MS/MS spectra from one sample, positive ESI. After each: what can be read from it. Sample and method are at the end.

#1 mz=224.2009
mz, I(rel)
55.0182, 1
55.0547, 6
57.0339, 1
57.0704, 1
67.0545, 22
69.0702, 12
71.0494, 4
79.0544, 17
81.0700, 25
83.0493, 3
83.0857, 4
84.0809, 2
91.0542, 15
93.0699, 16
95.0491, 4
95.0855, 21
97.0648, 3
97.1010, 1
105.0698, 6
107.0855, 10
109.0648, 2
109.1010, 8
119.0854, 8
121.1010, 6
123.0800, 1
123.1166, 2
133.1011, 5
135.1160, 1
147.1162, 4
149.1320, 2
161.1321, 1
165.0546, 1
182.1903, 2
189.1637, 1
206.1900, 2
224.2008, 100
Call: The ion is C14H26NO+. Confidence 1.00. Observed at 228 s.
Peak formulas, by exact mass: 55.0547 = C4H7+; 57.0339 = C3H5O+; 57.0704 = C4H9+; 67.0545 = C5H7+; 69.0702 = C5H9+; 71.0494 = C4H7O+; 79.0544 = C6H7+; 81.0700 = C6H9+; 83.0493 = C5H7O+; 83.0857 = C6H11+; 84.0809 = C5H10N+; 91.0542 = C7H7+; 93.0699 = C7H9+; 95.0491 = C6H7O+; 95.0855 = C7H11+; 97.0648 = C6H9O+; 97.1010 = C7H13+; 105.0698 = C8H9+; 107.0855 = C8H11+; 109.0648 = C7H9O+; 109.1010 = C8H13+; 119.0854 = C9H11+; 123.1166 = C9H15+; 135.1160 = C10H15+ (C4H11NO lost); 147.1162 = C11H15+ (C3H11NO lost); 149.1320 = C11H17+ (C3H9NO lost); 161.1321 = C12H17+ (C2H9NO lost); 182.1903 = C12H24N+ (C2H2O lost); 189.1637 = C14H21+ (H2O + NH3 lost); 206.1900 = C14H24N+ (H2O lost); 224.2008 = C14H26NO+ (precursor)

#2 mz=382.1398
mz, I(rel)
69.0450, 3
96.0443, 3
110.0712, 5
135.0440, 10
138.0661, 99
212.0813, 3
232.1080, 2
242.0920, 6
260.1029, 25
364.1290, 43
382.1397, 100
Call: Likely formula C20H19N3O5 ([M+H]+, ion C20H20N3O5+). Likely class: Benzodioxoles. Confidence 0.95. Observed at 223 s.
Peak formulas, by exact mass: 110.0712 = C5H8N3+; 135.0440 = C8H7O2+; 138.0661 = C6H8N3O+; 242.0920 = C13H12N3O2+; 260.1029 = C13H14N3O3+; 364.1290 = C20H18N3O4+ (H2O lost); 382.1397 = C20H20N3O5+ (precursor)

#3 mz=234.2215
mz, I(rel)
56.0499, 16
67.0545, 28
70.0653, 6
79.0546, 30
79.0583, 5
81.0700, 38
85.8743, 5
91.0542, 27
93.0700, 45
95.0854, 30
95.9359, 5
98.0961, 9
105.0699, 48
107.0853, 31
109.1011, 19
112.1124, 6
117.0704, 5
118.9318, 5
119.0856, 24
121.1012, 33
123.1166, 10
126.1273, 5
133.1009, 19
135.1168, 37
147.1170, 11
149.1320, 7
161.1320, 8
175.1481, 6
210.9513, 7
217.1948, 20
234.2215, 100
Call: The ion is C16H28N+. Confidence 1.00. Observed at 234 s.
Peak formulas, by exact mass: 56.0499 = C3H6N+; 67.0545 = C5H7+; 70.0653 = C4H8N+; 79.0546 = C6H7+; 81.0700 = C6H9+; 91.0542 = C7H7+; 93.0700 = C7H9+; 95.0854 = C7H11+; 98.0961 = C6H12N+; 105.0699 = C8H9+; 107.0853 = C8H11+; 109.1011 = C8H13+; 112.1124 = C7H14N+; 117.0704 = C9H9+; 119.0856 = C9H11+; 123.1166 = C9H15+; 126.1273 = C8H16N+; 133.1009 = C10H13+; 135.1168 = C10H15+ (C6H13N lost); 147.1170 = C11H15+ (C5H13N lost); 149.1320 = C11H17+ (C5H11N lost); 161.1320 = C12H17+ (C4H11N lost); 175.1481 = C13H19+ (C3H9N lost); 217.1948 = C16H25+ (NH3 lost); 234.2215 = C16H28N+ (precursor)

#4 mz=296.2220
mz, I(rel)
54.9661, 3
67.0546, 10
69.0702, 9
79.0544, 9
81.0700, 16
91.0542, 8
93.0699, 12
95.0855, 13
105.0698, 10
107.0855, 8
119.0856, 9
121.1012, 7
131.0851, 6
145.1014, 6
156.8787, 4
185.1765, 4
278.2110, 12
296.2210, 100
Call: The ion is C17H30NO3+. Confidence 1.00. Observed at 227 s.
Peak formulas, by exact mass: 67.0546 = C5H7+; 69.0702 = C5H9+; 79.0544 = C6H7+; 81.0700 = C6H9+; 91.0542 = C7H7+; 93.0699 = C7H9+; 95.0855 = C7H11+; 105.0698 = C8H9+; 107.0855 = C8H11+; 119.0856 = C9H11+; 131.0851 = C10H11+; 145.1014 = C11H13+; 278.2110 = C17H28NO2+ (H2O lost); 296.2210 = C17H30NO3+ (precursor)

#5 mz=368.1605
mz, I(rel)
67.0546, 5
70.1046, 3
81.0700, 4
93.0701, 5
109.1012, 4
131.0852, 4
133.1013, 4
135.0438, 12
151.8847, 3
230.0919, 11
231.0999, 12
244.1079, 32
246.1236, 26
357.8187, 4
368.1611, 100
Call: Likely formula C20H21N3O4 ([M+H]+, ion C20H22N3O4+). Likely class: Benzodioxoles. Confidence 0.92. Observed at 227 s.
Peak formulas, by exact mass: 67.0546 = C5H7+; 81.0700 = C6H9+; 93.0701 = C7H9+; 109.1012 = C8H13+; 131.0852 = C10H11+; 133.1013 = C10H13+; 135.0438 = C8H7O2+; 230.0919 = C12H12N3O2+; 231.0999 = C12H13N3O2+•; 244.1079 = C13H14N3O2+; 246.1236 = C13H16N3O2+; 368.1611 = C20H22N3O4+ (precursor)

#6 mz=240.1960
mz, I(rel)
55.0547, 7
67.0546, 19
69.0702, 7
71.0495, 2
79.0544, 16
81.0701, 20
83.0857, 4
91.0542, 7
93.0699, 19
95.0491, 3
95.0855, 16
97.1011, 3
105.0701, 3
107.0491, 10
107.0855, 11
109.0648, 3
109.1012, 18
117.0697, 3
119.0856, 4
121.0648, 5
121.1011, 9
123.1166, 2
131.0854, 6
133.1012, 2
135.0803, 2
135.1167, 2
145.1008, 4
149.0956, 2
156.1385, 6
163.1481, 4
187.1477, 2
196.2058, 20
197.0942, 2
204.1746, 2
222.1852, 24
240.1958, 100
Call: The ion is C14H26NO2+. Confidence 0.99. Observed at 226 s.
Peak formulas, by exact mass: 55.0547 = C4H7+; 67.0546 = C5H7+; 69.0702 = C5H9+; 71.0495 = C4H7O+; 79.0544 = C6H7+; 81.0701 = C6H9+; 83.0857 = C6H11+; 91.0542 = C7H7+; 93.0699 = C7H9+; 95.0491 = C6H7O+; 95.0855 = C7H11+; 97.1011 = C7H13+; 105.0701 = C8H9+; 107.0491 = C7H7O+; 107.0855 = C8H11+; 109.0648 = C7H9O+; 109.1012 = C8H13+; 117.0697 = C9H9+; 119.0856 = C9H11+; 121.0648 = C8H9O+; 123.1166 = C9H15+; 131.0854 = C10H11+; 135.1167 = C10H15+; 145.1008 = C11H13+ (C3H13NO2 lost); 156.1385 = C9H18NO+ (C5H8O lost); 163.1481 = C12H19+ (C2H7NO2 lost); 187.1477 = C14H19+ (2 H2O + NH3 lost); 196.2058 = C13H26N+ (CO2 lost); 204.1746 = C14H22N+ (2 H2O lost); 222.1852 = C14H24NO+ (H2O lost); 240.1958 = C14H26NO2+ (precursor)

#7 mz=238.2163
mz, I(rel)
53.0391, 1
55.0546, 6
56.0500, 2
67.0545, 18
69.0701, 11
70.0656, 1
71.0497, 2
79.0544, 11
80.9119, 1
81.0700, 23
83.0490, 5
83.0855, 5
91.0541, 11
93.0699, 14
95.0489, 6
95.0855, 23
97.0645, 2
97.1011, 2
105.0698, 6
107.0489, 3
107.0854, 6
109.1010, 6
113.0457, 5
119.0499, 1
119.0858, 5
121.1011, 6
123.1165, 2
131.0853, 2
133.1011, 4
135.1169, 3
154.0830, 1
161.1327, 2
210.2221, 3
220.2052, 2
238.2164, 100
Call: The ion is C15H28NO+. Confidence 0.95. Observed at 236 s.
Peak formulas, by exact mass: 53.0391 = C4H5+; 55.0546 = C4H7+; 56.0500 = C3H6N+; 67.0545 = C5H7+; 69.0701 = C5H9+; 70.0656 = C4H8N+; 71.0497 = C4H7O+; 79.0544 = C6H7+; 81.0700 = C6H9+; 83.0490 = C5H7O+; 83.0855 = C6H11+; 91.0541 = C7H7+; 93.0699 = C7H9+; 95.0489 = C6H7O+; 95.0855 = C7H11+; 97.0645 = C6H9O+; 97.1011 = C7H13+; 105.0698 = C8H9+; 107.0489 = C7H7O+; 107.0854 = C8H11+; 109.1010 = C8H13+; 119.0858 = C9H11+; 123.1165 = C9H15+; 135.1169 = C10H15+; 161.1327 = C12H17+ (C3H11NO lost); 210.2221 = C14H28N+ (CO lost); 220.2052 = C15H26N+ (H2O lost); 238.2164 = C15H28NO+ (precursor)

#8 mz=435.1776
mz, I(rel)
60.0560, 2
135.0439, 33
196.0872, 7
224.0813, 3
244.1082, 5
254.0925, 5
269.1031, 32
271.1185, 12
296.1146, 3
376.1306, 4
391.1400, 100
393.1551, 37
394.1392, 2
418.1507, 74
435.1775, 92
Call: The ion is C22H23N6O4+. Confidence 0.98. Observed at 224 s.
Peak formulas, by exact mass: 135.0439 = C8H7O2+; 196.0872 = C12H10N3+; 244.1082 = C13H14N3O2+; 254.0925 = C14H12N3O2+; 269.1031 = C14H13N4O2+; 271.1185 = C14H15N4O2+; 391.1400 = C21H19N4O4+ (CH4N2 lost); 393.1551 = C21H21N4O4+ (CH2N2 lost); 418.1507 = C22H20N5O4+ (NH3 lost); 435.1775 = C22H23N6O4+ (precursor)

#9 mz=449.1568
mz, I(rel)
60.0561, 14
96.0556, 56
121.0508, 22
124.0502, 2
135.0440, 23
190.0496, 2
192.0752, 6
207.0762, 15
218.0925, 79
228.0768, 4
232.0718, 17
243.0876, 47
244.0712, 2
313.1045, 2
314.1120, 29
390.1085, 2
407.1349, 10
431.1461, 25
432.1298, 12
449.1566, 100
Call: Likely formula C22H20N6O5 ([M+H]+, ion C22H21N6O5+). Confidence 0.94. Observed at 224 s.
Peak formulas, by exact mass: 96.0556 = C4H6N3+; 121.0508 = C5H5N4+; 135.0440 = C8H7O2+; 207.0762 = C10H11N2O3+; 218.0925 = C11H12N3O2+; 228.0768 = C12H10N3O2+; 232.0718 = C11H10N3O3+; 243.0876 = C12H11N4O2+; 314.1120 = C14H14N6O3+•; 407.1349 = C21H19N4O5+ (CH2N2 lost); 431.1461 = C22H19N6O4+ (H2O lost); 432.1298 = C22H18N5O5+ (NH3 lost); 449.1566 = C22H21N6O5+ (precursor)

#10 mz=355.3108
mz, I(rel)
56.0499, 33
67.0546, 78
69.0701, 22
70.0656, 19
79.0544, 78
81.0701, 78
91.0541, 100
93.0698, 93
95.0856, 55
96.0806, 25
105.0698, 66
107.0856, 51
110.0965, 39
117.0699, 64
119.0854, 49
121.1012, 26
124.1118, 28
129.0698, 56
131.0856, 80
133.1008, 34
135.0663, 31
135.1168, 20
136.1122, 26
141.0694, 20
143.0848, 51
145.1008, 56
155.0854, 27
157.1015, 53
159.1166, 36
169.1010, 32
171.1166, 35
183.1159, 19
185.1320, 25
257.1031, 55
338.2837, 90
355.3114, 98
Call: Best formula C24H38N2 as [M+H]+; not identified further. Observed at 232 s.
Peak formulas, by exact mass: 56.0499 = C3H6N+; 67.0546 = C5H7+; 69.0701 = C5H9+; 70.0656 = C4H8N+; 79.0544 = C6H7+; 81.0701 = C6H9+; 91.0541 = C7H7+; 93.0698 = C7H9+; 95.0856 = C7H11+; 96.0806 = C6H10N+; 105.0698 = C8H9+; 107.0856 = C8H11+; 110.0965 = C7H12N+; 117.0699 = C9H9+; 119.0854 = C9H11+; 124.1118 = C8H14N+; 129.0698 = C10H9+; 131.0856 = C10H11+; 133.1008 = C10H13+; 135.1168 = C10H15+; 136.1122 = C9H14N+; 141.0694 = C11H9+; 143.0848 = C11H11+; 145.1008 = C11H13+; 155.0854 = C12H11+; 157.1015 = C12H13+; 159.1166 = C12H15+; 169.1010 = C13H13+; 171.1166 = C13H15+; 183.1159 = C14H15+; 185.1320 = C14H17+; 338.2837 = C24H36N+ (NH3 lost); 355.3114 = C24H39N2+ (precursor)

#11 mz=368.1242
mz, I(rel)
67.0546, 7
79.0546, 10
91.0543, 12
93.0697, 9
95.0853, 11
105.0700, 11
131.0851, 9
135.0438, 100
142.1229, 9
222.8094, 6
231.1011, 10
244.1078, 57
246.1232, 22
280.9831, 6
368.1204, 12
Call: Ion formula probably C19H18N3O5+. This ion alone may not settle the call. Confidence 0.79. Observed at 222 s.
Peak formulas, by exact mass: 67.0546 = C5H7+; 79.0546 = C6H7+; 91.0543 = C7H7+; 93.0697 = C7H9+; 95.0853 = C7H11+; 105.0700 = C8H9+; 131.0851 = C10H11+; 135.0438 = C8H7O2+; 231.1011 = C14H15O3+; 244.1078 = C13H14N3O2+; 368.1204 = C19H18N3O5+ (precursor)

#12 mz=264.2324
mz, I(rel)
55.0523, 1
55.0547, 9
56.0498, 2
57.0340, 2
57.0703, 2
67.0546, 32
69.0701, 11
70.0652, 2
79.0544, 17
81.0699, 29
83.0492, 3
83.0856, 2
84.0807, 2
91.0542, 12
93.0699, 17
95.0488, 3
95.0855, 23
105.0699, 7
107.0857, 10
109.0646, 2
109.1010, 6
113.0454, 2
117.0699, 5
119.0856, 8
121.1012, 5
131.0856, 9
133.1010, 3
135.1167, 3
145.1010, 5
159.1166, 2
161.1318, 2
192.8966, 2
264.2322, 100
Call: The ion is C17H30NO+. Confidence 0.99. Observed at 222 s.
Peak formulas, by exact mass: 55.0547 = C4H7+; 56.0498 = C3H6N+; 57.0340 = C3H5O+; 57.0703 = C4H9+; 67.0546 = C5H7+; 69.0701 = C5H9+; 70.0652 = C4H8N+; 79.0544 = C6H7+; 81.0699 = C6H9+; 83.0492 = C5H7O+; 83.0856 = C6H11+; 84.0807 = C5H10N+; 91.0542 = C7H7+; 93.0699 = C7H9+; 95.0488 = C6H7O+; 95.0855 = C7H11+; 105.0699 = C8H9+; 107.0857 = C8H11+; 109.0646 = C7H9O+; 109.1010 = C8H13+; 117.0699 = C9H9+; 119.0856 = C9H11+; 131.0856 = C10H11+; 133.1010 = C10H13+; 135.1167 = C10H15+; 145.1010 = C11H13+; 161.1318 = C12H17+; 264.2322 = C17H30NO+ (precursor)

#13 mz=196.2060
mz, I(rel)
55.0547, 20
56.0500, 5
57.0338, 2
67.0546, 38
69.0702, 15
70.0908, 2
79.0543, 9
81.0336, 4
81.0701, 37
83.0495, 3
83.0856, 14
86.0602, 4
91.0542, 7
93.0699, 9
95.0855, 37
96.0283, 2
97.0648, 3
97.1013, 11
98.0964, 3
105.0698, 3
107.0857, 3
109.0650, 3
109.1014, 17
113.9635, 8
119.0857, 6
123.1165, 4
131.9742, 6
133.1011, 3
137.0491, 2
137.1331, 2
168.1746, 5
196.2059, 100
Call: The ion is C13H26N+. Confidence 1.00. Observed at 221 s.
Peak formulas, by exact mass: 55.0547 = C4H7+; 56.0500 = C3H6N+; 67.0546 = C5H7+; 69.0702 = C5H9+; 79.0543 = C6H7+; 81.0701 = C6H9+; 83.0856 = C6H11+; 93.0699 = C7H9+; 95.0855 = C7H11+; 97.1013 = C7H13+ (C6H13N lost); 98.0964 = C6H12N+ (C7H14 lost); 107.0857 = C8H11+ (C5H15N lost); 109.1014 = C8H13+ (C5H13N lost); 123.1165 = C9H15+ (C4H11N lost); 137.1331 = C10H17+ (C3H9N lost); 168.1746 = C11H22N+ (C2H4 lost); 196.2059 = C13H26N+ (precursor)

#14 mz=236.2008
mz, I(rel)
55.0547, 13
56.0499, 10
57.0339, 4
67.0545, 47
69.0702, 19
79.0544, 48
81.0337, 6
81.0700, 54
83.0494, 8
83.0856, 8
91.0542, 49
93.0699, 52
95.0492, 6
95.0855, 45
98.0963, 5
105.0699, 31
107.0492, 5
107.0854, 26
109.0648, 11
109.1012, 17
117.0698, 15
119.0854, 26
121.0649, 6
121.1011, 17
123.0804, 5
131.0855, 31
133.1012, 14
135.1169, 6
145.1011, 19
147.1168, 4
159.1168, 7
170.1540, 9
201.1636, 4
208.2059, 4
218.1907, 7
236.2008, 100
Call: The ion is C15H26NO+. Confidence 0.99. Observed at 227 s.
Peak formulas, by exact mass: 55.0547 = C4H7+; 56.0499 = C3H6N+; 57.0339 = C3H5O+; 67.0545 = C5H7+; 69.0702 = C5H9+; 79.0544 = C6H7+; 81.0337 = C5H5O+; 81.0700 = C6H9+; 83.0494 = C5H7O+; 83.0856 = C6H11+; 91.0542 = C7H7+; 93.0699 = C7H9+; 95.0492 = C6H7O+; 95.0855 = C7H11+; 98.0963 = C6H12N+; 105.0699 = C8H9+; 107.0492 = C7H7O+; 107.0854 = C8H11+; 109.0648 = C7H9O+; 109.1012 = C8H13+; 117.0698 = C9H9+; 119.0854 = C9H11+; 121.0649 = C8H9O+; 123.0804 = C8H11O+; 133.1012 = C10H13+; 135.1169 = C10H15+; 147.1168 = C11H15+ (C4H11NO lost); 159.1168 = C12H15+ (C3H11NO lost); 170.1540 = C10H20NO+ (C5H6 lost); 201.1636 = C15H21+ (H2O + NH3 lost); 208.2059 = C14H26N+ (CO lost); 218.1907 = C15H24N+ (H2O lost); 236.2008 = C15H26NO+ (precursor)

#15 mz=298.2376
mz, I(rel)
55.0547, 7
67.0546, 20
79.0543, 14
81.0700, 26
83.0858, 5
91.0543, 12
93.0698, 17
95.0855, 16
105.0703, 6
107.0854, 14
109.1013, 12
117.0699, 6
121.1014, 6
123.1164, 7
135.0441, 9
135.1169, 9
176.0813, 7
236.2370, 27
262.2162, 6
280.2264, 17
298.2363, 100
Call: The ion is C17H32NO3+. Confidence 0.99. Observed at 237 s.
Peak formulas, by exact mass: 55.0547 = C4H7+; 67.0546 = C5H7+; 79.0543 = C6H7+; 81.0700 = C6H9+; 83.0858 = C6H11+; 91.0543 = C7H7+; 93.0698 = C7H9+; 95.0855 = C7H11+; 105.0703 = C8H9+; 107.0854 = C8H11+; 109.1013 = C8H13+; 117.0699 = C9H9+; 123.1164 = C9H15+; 135.0441 = C8H7O2+; 135.1169 = C10H15+; 236.2370 = C16H30N+ (CH2O3 lost); 262.2162 = C17H28NO+ (2 H2O lost); 280.2264 = C17H30NO2+ (H2O lost); 298.2363 = C17H32NO3+ (precursor)

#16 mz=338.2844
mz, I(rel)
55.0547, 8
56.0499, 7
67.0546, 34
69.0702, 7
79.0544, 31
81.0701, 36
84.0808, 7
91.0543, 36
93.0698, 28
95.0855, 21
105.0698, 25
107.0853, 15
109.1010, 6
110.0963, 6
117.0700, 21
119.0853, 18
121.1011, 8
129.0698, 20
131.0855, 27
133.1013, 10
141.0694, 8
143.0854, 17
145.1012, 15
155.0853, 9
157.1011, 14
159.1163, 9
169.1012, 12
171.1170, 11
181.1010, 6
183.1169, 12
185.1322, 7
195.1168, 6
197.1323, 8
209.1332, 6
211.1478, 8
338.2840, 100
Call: Precursor ion composition C24H36N+; no structure assigned. Co-elutes with scan 10, which gives this ion as a fragment: possibly formed in the source. Observed at 230 s.
Peak formulas, by exact mass: 55.0547 = C4H7+; 56.0499 = C3H6N+; 67.0546 = C5H7+; 69.0702 = C5H9+; 79.0544 = C6H7+; 81.0701 = C6H9+; 84.0808 = C5H10N+; 91.0543 = C7H7+; 93.0698 = C7H9+; 95.0855 = C7H11+; 105.0698 = C8H9+; 107.0853 = C8H11+; 109.1010 = C8H13+; 110.0963 = C7H12N+; 117.0700 = C9H9+; 119.0853 = C9H11+; 129.0698 = C10H9+; 131.0855 = C10H11+; 133.1013 = C10H13+; 141.0694 = C11H9+; 143.0854 = C11H11+; 145.1012 = C11H13+; 155.0853 = C12H11+; 157.1011 = C12H13+; 159.1163 = C12H15+; 169.1012 = C13H13+; 171.1170 = C13H15+; 181.1010 = C14H13+; 183.1169 = C14H15+; 185.1322 = C14H17+; 195.1168 = C15H15+; 197.1323 = C15H17+; 209.1332 = C16H17+; 211.1478 = C16H19+; 338.2840 = C24H36N+ (precursor)

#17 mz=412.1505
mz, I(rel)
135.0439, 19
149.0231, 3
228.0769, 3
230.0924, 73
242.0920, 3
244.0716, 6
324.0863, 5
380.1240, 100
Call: Level 4: C21H21N3O6 | [M+H]+. Observed at 225 s.
Peak formulas, by exact mass: 135.0439 = C8H7O2+; 230.0924 = C12H12N3O2+; 244.0716 = C12H10N3O3+; 324.0863 = C18H14NO5+ (C3H8N2O lost); 380.1240 = C20H18N3O5+ (CH4O lost)

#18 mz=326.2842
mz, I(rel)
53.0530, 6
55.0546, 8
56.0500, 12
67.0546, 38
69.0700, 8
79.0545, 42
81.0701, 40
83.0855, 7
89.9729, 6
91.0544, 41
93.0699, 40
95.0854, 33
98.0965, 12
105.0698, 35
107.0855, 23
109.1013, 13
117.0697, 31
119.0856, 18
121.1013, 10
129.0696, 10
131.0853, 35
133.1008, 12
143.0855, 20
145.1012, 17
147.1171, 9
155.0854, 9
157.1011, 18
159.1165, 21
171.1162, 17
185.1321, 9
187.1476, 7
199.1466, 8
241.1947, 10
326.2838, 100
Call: The ion is C23H36N+. Confidence 0.98. Observed at 231 s.
Peak formulas, by exact mass: 55.0546 = C4H7+; 56.0500 = C3H6N+; 67.0546 = C5H7+; 69.0700 = C5H9+; 79.0545 = C6H7+; 81.0701 = C6H9+; 83.0855 = C6H11+; 91.0544 = C7H7+; 93.0699 = C7H9+; 95.0854 = C7H11+; 98.0965 = C6H12N+; 105.0698 = C8H9+; 107.0855 = C8H11+; 109.1013 = C8H13+; 117.0697 = C9H9+; 119.0856 = C9H11+; 129.0696 = C10H9+; 131.0853 = C10H11+; 133.1008 = C10H13+; 143.0855 = C11H11+; 145.1012 = C11H13+; 147.1171 = C11H15+; 155.0854 = C12H11+; 157.1011 = C12H13+; 159.1165 = C12H15+; 171.1162 = C13H15+; 185.1321 = C14H17+; 187.1476 = C14H19+; 241.1947 = C18H25+ (C5H11N lost); 326.2838 = C23H36N+ (precursor)

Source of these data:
Source given for the study: environmental samples
MS platform: Q Exactive
Study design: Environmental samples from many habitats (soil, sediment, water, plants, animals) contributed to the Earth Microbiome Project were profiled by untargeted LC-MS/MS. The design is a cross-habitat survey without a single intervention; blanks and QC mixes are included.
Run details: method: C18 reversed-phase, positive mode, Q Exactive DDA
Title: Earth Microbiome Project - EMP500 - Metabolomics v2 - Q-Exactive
